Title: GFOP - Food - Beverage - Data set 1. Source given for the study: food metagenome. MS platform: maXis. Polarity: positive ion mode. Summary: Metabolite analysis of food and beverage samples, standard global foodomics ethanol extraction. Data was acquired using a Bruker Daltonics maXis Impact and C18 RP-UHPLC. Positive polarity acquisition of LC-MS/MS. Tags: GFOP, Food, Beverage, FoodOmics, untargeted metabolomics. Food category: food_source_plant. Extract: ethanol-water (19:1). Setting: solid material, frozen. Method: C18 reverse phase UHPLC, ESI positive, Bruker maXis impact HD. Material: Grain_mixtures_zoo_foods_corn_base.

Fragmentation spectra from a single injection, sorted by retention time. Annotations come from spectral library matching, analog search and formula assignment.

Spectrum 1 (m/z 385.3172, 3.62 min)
{100.076, 74.51} = C5H10NO+; {101.079, 4.35}; {112.111, 3.58}; {114.092, 3.90} = C6H12NO+; {154.123, 5.78} = C9H16NO+; {155.154, 4.68} = C9H19N2+; {156.138, 90.92} = C9H18NO+; {157.141, 12.00}; {171.149, 49.44} = C9H19N2O+; {172.150, 5.14}; {227.213, 11.11}; {269.223, 17.79} = C15H29N2O2+; {270.222, 4.66} = C19H28N+; {286.249, 6.73} = C15H32N3O2+ (C5H9NO lost); {287.241, 5.78}; {343.307, 5.55} = C18H39N4O2+ (C2H2O lost); {367.305, 7.07} = C20H39N4O2+ (H2O lost); {368.290, 7.43} = C20H38N3O3+ (NH3 lost); {369.295, 2.87}; {385.317, 100.00} = precursor
-> Likely formula C20H40N4O3 ([M+H]+, ion C20H41N4O3+). (p = 0.89)

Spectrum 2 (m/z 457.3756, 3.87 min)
{112.112, 4.16} = C7H14N+; {126.090, 5.78}; {154.122, 31.62} = C9H16NO+; {155.124, 4.02}; {156.138, 45.26} = C9H18NO+; {157.142, 5.17}; {171.149, 6.30} = C9H19N2O+; {172.133, 91.11} = C9H18NO2+; {173.137, 9.74}; {227.211, 7.21} = C13H27N2O+; {243.206, 14.17} = C13H27N2O2+; {244.210, 2.77}; {269.221, 7.56} = C15H29N2O2+; {343.307, 11.40} = C18H39N4O2+; {344.313, 2.75}; {439.365, 22.44} = C24H47N4O3+ (H2O lost); {440.364, 8.61}; {457.374, 100.00} = precursor
-> Likely formula C24H48N4O4 ([M+H]+, ion C24H49N4O4+). Class: Fatty Acyls. (p = 0.93)

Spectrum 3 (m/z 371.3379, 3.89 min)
{84.080, 5.29} = C5H10N+; {100.075, 6.99} = C5H10NO+; {112.111, 35.86} = C7H14N+; {113.117, 3.03}; {114.092, 4.68} = C6H12NO+; {127.111, 5.27} = C8H15O+; {129.139, 21.61} = C7H17N2+; {154.122, 7.59} = C9H16NO+; {171.149, 10.55} = C9H19N2O+; {184.170, 100.00} = C11H22NO+; {185.172, 10.55}; {245.233, 6.26} = C12H29N4O+; {255.244, 16.36}; {256.248, 3.18}; {297.254, 13.09} = C17H33N2O2+ (C3H10N2 lost); {329.325, 4.08}; {354.311, 20.97} = C20H40N3O2+ (NH3 lost); {355.315, 3.44}; {371.338, 99.27} = precursor
-> Likely formula C20H42N4O2 ([M+H]+, ion C20H43N4O2+). (p = 0.98).
Structure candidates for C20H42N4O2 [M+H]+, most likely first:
  0.12 CCCCCCCC(=O)NCCCNCCCCNCCCNC(C)=O (in silico)
  0.88 not listed

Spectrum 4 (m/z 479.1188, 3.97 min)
{302.042, 32.91} = C15H10O7+•; {303.044, 5.05}; {317.065, 100.00} = C16H13O7+; {318.069, 19.84}
-> The ion is C22H23O12+. Class: Flavonoids. (p = 1.00)

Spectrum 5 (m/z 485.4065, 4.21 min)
{112.111, 3.09} = C7H14N+; {125.095, 2.22}; {154.122, 2.76} = C9H16NO+; {156.138, 61.67} = C9H18NO+; {157.141, 6.12}; {171.149, 3.40} = C9H19N2O+; {182.154, 19.87} = C11H20NO+; {183.157, 2.80}; {200.164, 64.11} = C11H22NO2+; {201.167, 8.76}; {227.212, 10.66} = C13H27N2O+; {228.213, 1.98}; {269.222, 5.22} = C15H29N2O2+; {271.238, 11.12} = C15H31N2O2+; {272.241, 2.20}; {313.249, 2.62} = C17H33N2O3+; {343.307, 4.49} = C18H39N4O2+; {387.332, 2.04}; {467.395, 10.43} = C26H51N4O3+ (H2O lost); {468.392, 4.93}; {483.391, 5.22}; {485.406, 100.00} = precursor
-> Likely formula C26H52N4O4 ([M+H]+, ion C26H53N4O4+). Class: Fatty Acyls. (p = 0.93)

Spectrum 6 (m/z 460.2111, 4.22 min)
{85.064, 8.25}; {109.064, 35.21}; {116.017, 14.15} = C4H6NOS+; {123.114, 7.75}; {128.052, 19.42}; {129.068, 8.14}; {130.050, 18.25} = C5H8NO3+; {133.098, 7.13}; {142.030, 13.87}; {144.011, 25.83} = C5H6NO2S+; {151.111, 71.53}; {152.114, 9.49}; {160.079, 6.96} = C7H14NOS+; {162.021, 44.75} = C5H8NO3S+; {170.026, 6.29} = C7H8NO2S+; {179.047, 47.68}; {188.072, 9.15}; {211.135, 9.27}; {233.057, 39.09}; {245.060, 10.44} = C17H9O2+; {251.149, 8.03}; {286.051, 8.42}; {301.071, 100.00} = C11H15N3O5S+•; {302.075, 19.37}; {308.090, 12.02} = C10H18N3O6S+; {331.166, 8.98} = C18H23N2O4+; {383.161, 7.58}; {385.179, 12.81} = C18H29N2O5S+ (C2H5NO2 lost)
-> C20H33N3O7S, [M+H]+: *NC(CCC(=O)NC(CS)C(=O)NCC(=O)O)C(=O)O with * = one 10:1 acyl chain or an isomer (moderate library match).

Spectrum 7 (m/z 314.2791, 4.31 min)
{72.081, 4.29} = C4H10N+; {100.075, 12.05} = C5H10NO+; {127.112, 10.05} = C8H15O+; {154.122, 5.08} = C9H16NO+; {171.148, 20.81} = C9H19N2O+; {183.186, 11.21} = C11H23N2+; {184.169, 100.00} = C11H22NO+; {185.173, 12.85}; {188.176, 5.48} = C9H22N3O+; {254.259, 5.87} = C15H32N3+ (C2H4O2 lost); {297.253, 12.26} = C17H33N2O2+ (NH3 lost); {314.280, 16.60} = precursor
-> Likely formula C17H35N3O2 ([M+H]+, ion C17H36N3O2+). (p = 0.98)

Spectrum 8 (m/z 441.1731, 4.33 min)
{193.121, 8.70} = C12H17O2+; {243.050, 4.10} = C10H11O7+; {245.063, 6.28} = C8H14NaO7+; {271.043, 4.08} = C9H12NaO8+; {287.035, 12.37}; {289.052, 31.93} = C9H14NaO9+; {337.160, 4.14} = C16H26NaO6+; {355.173, 27.22} = C16H28NaO7+ (C3H2O3 lost); {356.180, 6.48}; {397.184, 100.00} = C18H30NaO8+ (CO2 lost); {398.186, 25.12}; {441.174, 94.53} = precursor
-> Likely formula C19H30O10 ([M+Na]+, ion C19H30NaO10+). (p = 0.94).
Structure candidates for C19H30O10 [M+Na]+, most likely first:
  0.09 CC(C)C1=CC(OC2OC(COC(=O)CC(=O)O)C(O)C(O)C2O)C(C)(O)CC1
  0.04 C=CC(C)(O)CCC=C(C)COC1OC(COC(=O)CC(=O)O)C(O)C(O)C1O (in silico)
  0.87 not listed

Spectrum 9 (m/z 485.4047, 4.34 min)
{99.080, 4.71} = C6H11O+; {112.114, 3.95}; {154.120, 4.00}; {156.138, 100.00} = C9H18NO+; {157.140, 12.88}; {171.147, 3.69}; {182.153, 18.47} = C11H20NO+; {198.147, 7.14}; {200.164, 18.38} = C11H22NO2+; {201.166, 3.35}; {207.117, 3.50}; {227.212, 22.28} = C13H27N2O+; {269.222, 3.44}; {271.236, 5.47} = C15H31N2O2+; {313.248, 5.78} = C17H33N2O3+; {343.306, 5.58} = C18H39N4O2+; {467.395, 23.34} = C26H51N4O3+ (H2O lost); {468.395, 6.40}; {483.390, 11.56}; {485.406, 96.29} = precursor
-> Likely formula C26H52N4O4 ([M+H]+, ion C26H53N4O4+). Class: Fatty Acyls. (p = 0.94)

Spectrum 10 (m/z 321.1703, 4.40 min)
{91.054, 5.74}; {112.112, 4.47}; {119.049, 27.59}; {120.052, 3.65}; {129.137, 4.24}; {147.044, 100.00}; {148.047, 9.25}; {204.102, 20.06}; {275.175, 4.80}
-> No annotation.

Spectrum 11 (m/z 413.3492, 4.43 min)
{100.076, 60.69} = C5H10NO+; {101.078, 4.92}; {112.110, 3.19}; {114.091, 3.42} = C6H12NO+; {127.111, 6.12} = C8H15O+; {154.122, 6.03} = C9H16NO+; {171.149, 44.24} = C9H19N2O+; {172.151, 7.43}; {183.186, 3.22} = C11H23N2+; {184.169, 78.32} = C11H22NO+; {185.172, 9.80}; {255.243, 9.87} = C15H31N2O+; {270.217, 2.96}; {287.243, 4.94} = C14H31N4O2+; {297.254, 14.50} = C17H33N2O2+; {298.258, 2.77}; {314.282, 4.06}; {353.327, 2.57}; {371.336, 5.35} = C20H43N4O2+ (C2H2O lost); {395.340, 4.48}; {396.323, 6.18} = C22H42N3O3+ (NH3 lost); {413.348, 100.00} = precursor
-> Likely formula C22H44N4O3 ([M+H]+, ion C22H45N4O3+). (p = 0.97)

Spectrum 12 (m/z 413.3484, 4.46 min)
{100.076, 35.33} = C5H10NO+; {112.113, 3.60}; {114.092, 5.07} = C6H12NO+; {127.111, 4.68}; {151.107, 3.32}; {154.123, 8.95} = C9H16NO+; {171.148, 29.47} = C9H19N2O+; {172.150, 5.84}; {183.186, 5.38} = C11H23N2+; {184.170, 100.00} = C11H22NO+; {185.173, 15.73}; {243.112, 3.15}; {255.243, 17.54} = C15H31N2O+; {270.220, 6.15} = C19H28N+; {287.245, 6.54}; {297.253, 33.28} = C17H33N2O2+; {298.260, 6.82}; {353.330, 4.72}; {371.337, 7.76} = C20H43N4O2+ (C2H2O lost); {395.339, 4.75} = C22H43N4O2+ (H2O lost); {396.322, 55.42} = C22H42N3O3+ (NH3 lost); {397.325, 24.89}; {413.348, 87.79} = precursor
-> Likely formula C22H44N4O3 ([M+H]+, ion C22H45N4O3+). (p = 0.98)

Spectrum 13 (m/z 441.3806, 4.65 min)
{99.080, 3.38}; {156.138, 100.00} = C9H18NO+; {157.141, 10.32}; {227.212, 13.67} = C13H27N2O+; {269.222, 5.38} = C15H29N2O2+; {343.307, 4.02} = C18H39N4O2+ (C6H10O lost); {423.369, 3.09}; {441.380, 45.29} = precursor
-> Likely formula C24H48N4O3 ([M+H]+, ion C24H49N4O3+). (p = 0.99)

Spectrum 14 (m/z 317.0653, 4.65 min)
{168.005, 8.87}; {186.020, 3.21}; {302.042, 100.00} = C15H10O7+•; {303.046, 13.43}; {317.065, 23.67} = precursor
-> The ion is C16H13O7+. Class: Flavonoids. (p = 1.00)

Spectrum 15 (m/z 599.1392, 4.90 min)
{105.033, 3.56}; {249.076, 3.47}; {318.037, 11.16} = C15H10O8+•; {333.060, 100.00} = C16H13O8+; {334.065, 18.90}; {335.061, 3.34}
-> Likely formula C29H26O14 ([M+H]+, ion C29H27O14+). Class: Flavonoids. (p = 0.97).
Structure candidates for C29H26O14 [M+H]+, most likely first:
  0.13 COc1c(OC2OC(COC(=O)c3ccccc3)C(O)C(O)C2O)cc2oc(-c3ccc(O)c(O)c3)c(O)c(=O)c2c1O (in silico)
  0.87 not listed

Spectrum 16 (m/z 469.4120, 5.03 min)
{155.153, 4.50}; {156.138, 100.00} = C9H18NO+; {157.142, 12.88}; {227.212, 26.03} = C13H27N2O+; {228.214, 4.43}; {297.254, 6.29} = C17H33N2O2+; {469.412, 55.57} = precursor
-> Likely formula C26H52N4O3 ([M+H]+, ion C26H53N4O3+). Class: Fatty Acyls. (p = 0.96)

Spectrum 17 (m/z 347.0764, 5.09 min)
{261.040, 5.91} = C13H9O6+ (C4H6O2 lost); {289.034, 5.64} = C14H9O7+ (C3H6O lost); {317.030, 10.93} = C15H9O8+ (C2H6 lost); {331.047, 8.86}; {332.053, 100.00} = C16H12O8+•; {333.057, 16.33}; {347.076, 49.78} = precursor
-> Limocitrin, COc1cc(-c2oc3c(OC)c(O)cc(O)c3c(=O)c2O)ccc1O or a close isomer (C17H14O8, [M+H]+). Class: Flavonoids. (p = 0.92).
Structure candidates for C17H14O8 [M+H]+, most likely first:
  0.18 Limocitrin, COc1cc(-c2oc3c(OC)c(O)cc(O)c3c(=O)c2O)ccc1O
  0.04 Gossypetin 8,4'-dimethyl ether, COc1ccc(-c2oc3c(OC)c(O)cc(O)c3c(=O)c2O)cc1O
  0.78 not listed

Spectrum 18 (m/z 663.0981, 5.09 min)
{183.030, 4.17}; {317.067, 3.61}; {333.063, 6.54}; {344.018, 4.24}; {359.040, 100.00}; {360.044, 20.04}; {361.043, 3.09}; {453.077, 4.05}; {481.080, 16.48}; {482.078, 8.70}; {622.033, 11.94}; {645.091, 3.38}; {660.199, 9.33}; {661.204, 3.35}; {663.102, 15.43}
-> Unassigned.

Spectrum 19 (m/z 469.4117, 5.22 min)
{112.112, 3.60}; {127.112, 3.00}; {156.138, 100.00} = C9H18NO+; {157.141, 10.94}; {171.149, 3.99}; {184.169, 56.64} = C11H22NO+; {185.173, 7.71}; {227.211, 15.84} = C13H27N2O+; {255.243, 8.53} = C15H31N2O+; {297.253, 6.85} = C17H33N2O2+; {343.307, 3.47}; {371.338, 4.12} = C20H43N4O2+ (C6H10O lost); {451.400, 5.77} = C26H51N4O2+ (H2O lost); {452.391, 3.89}; {469.411, 99.85} = precursor
-> Likely formula C26H52N4O3 ([M+H]+, ion C26H53N4O3+). (p = 0.99)

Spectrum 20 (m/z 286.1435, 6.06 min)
{103.057, 3.74}; {115.055, 26.64}; {131.002, 4.42}; {135.042, 32.50}; {136.046, 4.67}; {143.050, 25.02} = C10H7O+; {151.100, 5.05}; {171.045, 23.72}; {173.057, 8.94}; {201.053, 100.00} = C12H9O3+ (piece *C(=O)C=CC=Cc1ccc2c(c1)OCO2); {202.059, 10.06}; {286.141, 15.36} = precursor
-> Putatively Piperine (C17H19NO3, [M+H]+): O=C(C=CC=Cc1ccc2c(c1)OCO2)N1CCCCC1. Compound class: Alkaloids and derivatives.

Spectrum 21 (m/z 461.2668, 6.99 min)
{81.071, 5.25} = C6H9+; {93.070, 6.67} = C7H9+; {95.086, 11.27} = C7H11+; {98.984, 10.40} = H4O4P+; {107.085, 6.72} = C8H11+; {109.102, 11.40} = C8H13+; {121.101, 9.35} = C9H13+; {123.117, 3.43}; {127.016, 14.94} = C2H8O4P+; {133.100, 3.46}; {135.117, 7.79} = C10H15+; {147.118, 3.63}; {149.132, 3.63}; {155.010, 11.67} = C3H8O5P+; {161.132, 3.24}; {183.041, 6.30} = C5H12O5P+; {201.052, 7.90} = C5H14O6P+; {261.221, 5.70} = C18H29O+; {335.258, 100.00} = C21H35O3+; {336.262, 31.35}; {337.265, 4.03}
-> Likely formula C23H41O7P ([M+H]+, ion C23H42O7P+). Class: Glycerophospholipids. (p = 1.00).
Structure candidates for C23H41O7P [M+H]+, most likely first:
  0.44 CCC=CCC=CCC=CCCCCCCCC(=O)OCC(O)COP(=O)(O)OCC
  0.04 CCC=CCC=CCC=CCCCCCCCC(=O)OC(CO)COP(=O)(O)OCC (in silico)
  0.52 not listed

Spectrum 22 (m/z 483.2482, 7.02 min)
{81.070, 3.44}; {95.086, 7.35} = C7H11+; {105.069, 3.12}; {107.087, 4.69}; {109.100, 6.45}; {121.102, 4.83}; {123.116, 3.74}; {133.103, 3.39}; {135.115, 3.96}; {148.997, 100.00} = C2H7NaO4P+; {149.134, 3.94}; {150.000, 3.44}; {167.007, 5.31}; {218.989, 3.41}; {223.034, 8.51} = C5H13NaO6P+; {261.222, 3.41}; {313.272, 3.26}; {317.179, 3.30}; {335.191, 5.28}; {335.259, 57.96} = C21H35O3+; {336.261, 18.31}; {337.266, 4.46}; {357.238, 5.33}; {375.249, 3.30}; {471.190, 3.89}; {483.247, 34.74} = precursor
-> Likely formula C23H41O7P ([M+Na]+, ion C23H41NaO7P+). Class: Glycerophospholipids. (p = 0.98).
Structure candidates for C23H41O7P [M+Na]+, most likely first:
  0.43 CCC=CCC=CCC=CCCCCCCCC(=O)OCC(O)COP(=O)(O)OCC
  0.03 CCC=CCC=CCC=CCCCCCCCC(=O)OC(CO)COP(=O)(O)OCC (in silico)
  0.54 not listed
